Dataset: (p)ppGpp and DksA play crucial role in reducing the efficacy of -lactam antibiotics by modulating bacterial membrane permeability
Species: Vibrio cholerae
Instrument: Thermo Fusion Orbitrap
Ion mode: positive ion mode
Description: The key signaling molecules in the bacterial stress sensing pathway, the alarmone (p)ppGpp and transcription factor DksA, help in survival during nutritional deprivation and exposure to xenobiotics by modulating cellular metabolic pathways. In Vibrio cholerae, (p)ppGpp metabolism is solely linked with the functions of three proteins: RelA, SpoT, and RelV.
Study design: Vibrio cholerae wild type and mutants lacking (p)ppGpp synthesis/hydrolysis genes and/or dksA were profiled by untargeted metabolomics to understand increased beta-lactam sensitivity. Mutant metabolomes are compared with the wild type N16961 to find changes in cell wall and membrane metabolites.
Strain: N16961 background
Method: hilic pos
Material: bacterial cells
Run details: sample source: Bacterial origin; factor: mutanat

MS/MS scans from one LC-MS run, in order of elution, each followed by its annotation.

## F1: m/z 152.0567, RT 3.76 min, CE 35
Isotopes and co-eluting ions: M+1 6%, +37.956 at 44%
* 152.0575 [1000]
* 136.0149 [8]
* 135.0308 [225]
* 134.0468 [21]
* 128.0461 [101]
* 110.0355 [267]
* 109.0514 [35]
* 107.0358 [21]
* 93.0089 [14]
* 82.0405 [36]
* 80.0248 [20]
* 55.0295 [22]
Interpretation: [M+H]+, C5H5N5O, Nc1nc2nc[nH]c2c(=O)[nH]1, guanine [level 2] Regioisomers cannot be ruled out by MS2. Compound class: Organoheterocyclic compounds > Imidazopyrimidines.
Peak formulas, by exact mass: 152.0575 precursor; 135.0308 C5H3N4O+ loss of NH3; 134.0468 C5H4N5+ loss of H2O; 110.0355 C4H4N3O+ loss of CH2N2; 109.0514 C4H5N4+ loss of HNCO

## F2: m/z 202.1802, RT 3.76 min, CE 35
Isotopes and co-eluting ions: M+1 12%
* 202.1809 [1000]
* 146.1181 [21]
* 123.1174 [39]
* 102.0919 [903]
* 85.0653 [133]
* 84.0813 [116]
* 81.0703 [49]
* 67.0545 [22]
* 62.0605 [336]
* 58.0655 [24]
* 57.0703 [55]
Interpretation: C11H23NO2, seen as [M+H]+. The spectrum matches 4-Hydroxy-1-(2-hydroxyethyl)-2,2,6,6-tetramethylpiperidine, CC1(C)CC(O)CC(C)(C)N1CCO (MSI level 2). Stereochemistry is not determined.
Peak formulas, by exact mass: 202.1809 precursor; 146.1181 C7H16NO2+ loss of C4H8; 123.1174 C9H15+ loss of C2H9NO2; 102.0919 C5H12NO+ loss of C6H12O; 85.0653 C5H9O+ loss of C6H15NO; 84.0813 C5H10N+ tetrahydropyridinium (piperidine type); 81.0703 C6H9+ loss of C5H15NO2; 67.0545 C5H7+ loss of C6H17NO2; 62.0605 C2H8NO+ loss of C9H16O; 58.0655 C3H8N+ loss of C8H16O2; 57.0703 C4H9+ loss of C7H15NO2

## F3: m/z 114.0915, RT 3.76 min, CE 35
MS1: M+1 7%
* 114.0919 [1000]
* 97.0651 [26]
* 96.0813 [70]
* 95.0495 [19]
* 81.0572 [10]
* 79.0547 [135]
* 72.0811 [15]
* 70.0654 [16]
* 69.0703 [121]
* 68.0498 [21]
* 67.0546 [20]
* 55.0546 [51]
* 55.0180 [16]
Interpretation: Ion formula C6H12NO+; adduct and structure open.
Peak formulas, by exact mass: 114.0919 precursor; 97.0651 C6H9O+ loss of NH3; 96.0813 C6H10N+ loss of H2O; 79.0547 C6H7+ loss of H2O + NH3; 72.0811 C4H10N+ loss of C2H2O; 70.0654 C4H8N+ loss of C2H4O; 69.0703 C5H9+ loss of CH3NO; 68.0498 C4H6N+ loss of C2H6O; 67.0546 C5H7+ loss of CH5NO; 55.0546 C4H7+ loss of C2H5NO; 55.0180 C3H3O+ loss of C3H9N

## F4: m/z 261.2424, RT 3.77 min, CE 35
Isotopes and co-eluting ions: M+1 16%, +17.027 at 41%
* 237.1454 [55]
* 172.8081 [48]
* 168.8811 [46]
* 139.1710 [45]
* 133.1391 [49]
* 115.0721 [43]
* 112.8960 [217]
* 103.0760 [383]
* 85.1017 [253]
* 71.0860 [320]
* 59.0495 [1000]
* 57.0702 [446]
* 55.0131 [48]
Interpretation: Likely formula C15H32O3 ([M+H]+, ion C15H33O3+). Class: Organooxygen compounds.
Peak formulas, by exact mass: 103.0760 C5H11O2+ loss of C10H22O; 85.1017 C6H13+ loss of C9H20O3; 71.0860 C5H11+ loss of C10H22O3; 59.0495 C3H7O+; 57.0702 C4H9+
Possible structures for C15H32O3 [M+H]+ (probability): 1-[2-(2-methoxyethoxy)ethoxy]decane, CCCCCCCCCCOCCOCCOC: 45%; none of these: 55%

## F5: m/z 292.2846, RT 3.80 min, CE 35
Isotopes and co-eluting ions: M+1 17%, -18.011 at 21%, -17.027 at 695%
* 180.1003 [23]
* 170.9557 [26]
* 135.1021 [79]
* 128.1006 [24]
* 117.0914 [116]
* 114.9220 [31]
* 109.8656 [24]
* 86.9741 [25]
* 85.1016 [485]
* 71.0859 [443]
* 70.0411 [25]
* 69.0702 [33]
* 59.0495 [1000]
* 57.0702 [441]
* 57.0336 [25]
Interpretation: Likely formula C16H34O3 ([M+NH4]+, ion C16H38NO3+).
Peak formulas, by exact mass: 135.1021 C6H15O3+ loss of C10H23N; 117.0914 C6H13O2+ loss of C10H25NO; 85.1016 C6H13+; 71.0859 C5H11+; 59.0495 C3H7O+; 57.0702 C4H9+

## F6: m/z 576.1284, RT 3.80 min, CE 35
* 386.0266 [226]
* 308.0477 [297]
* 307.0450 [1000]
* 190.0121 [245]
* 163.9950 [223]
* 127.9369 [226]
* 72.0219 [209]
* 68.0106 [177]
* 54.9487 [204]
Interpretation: No confident match or formula.

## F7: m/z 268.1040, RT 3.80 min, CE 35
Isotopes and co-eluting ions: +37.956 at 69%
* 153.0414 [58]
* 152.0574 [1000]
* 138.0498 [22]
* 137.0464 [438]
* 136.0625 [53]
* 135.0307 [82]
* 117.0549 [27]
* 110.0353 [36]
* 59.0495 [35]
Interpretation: Likely formula C10H13N5O4 ([M+H]+, ion C10H14N5O4+). Class: Purine nucleosides.
Peak formulas, by exact mass: 153.0414 C5H5N4O2+ loss of C5H9NO2; 152.0574 C5H6N5O+ loss of C5H8O3; 137.0464 C5H5N4O+ loss of C5H9NO3; 136.0625 C5H6N5+ loss of C5H8O4; 135.0307 C5H3N4O+ loss of C5H11NO3
Possible structures for C10H13N5O4 [M+H]+ (probability): 2'-Deoxyguanosine, N=c1nc(O)c2ncn(C3CC(O)C(CO)O3)c2[nH]1: 14%; none of these: 86%

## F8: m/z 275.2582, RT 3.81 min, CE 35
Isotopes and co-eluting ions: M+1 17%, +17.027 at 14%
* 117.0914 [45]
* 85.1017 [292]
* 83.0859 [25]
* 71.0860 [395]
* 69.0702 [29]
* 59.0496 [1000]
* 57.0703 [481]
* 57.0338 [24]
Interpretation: Likely formula C16H34O3 ([M+H]+, ion C16H35O3+).
Peak formulas, by exact mass: 117.0914 C6H13O2+ loss of C10H22O; 85.1017 C6H13+ loss of C10H22O3; 71.0860 C5H11+; 59.0496 C3H7O+; 57.0703 C4H9+
Possible structures for C16H34O3 [M+H]+ (probability): 1-(1-decoxypropan-2-yloxy)propan-2-ol, CCCCCCCCCCOCC(C)OCC(C)O: 11%; CC(C)CCCC(C)CCOCC(C)OCC(C)O (in silico): 8%; none of these: 81%
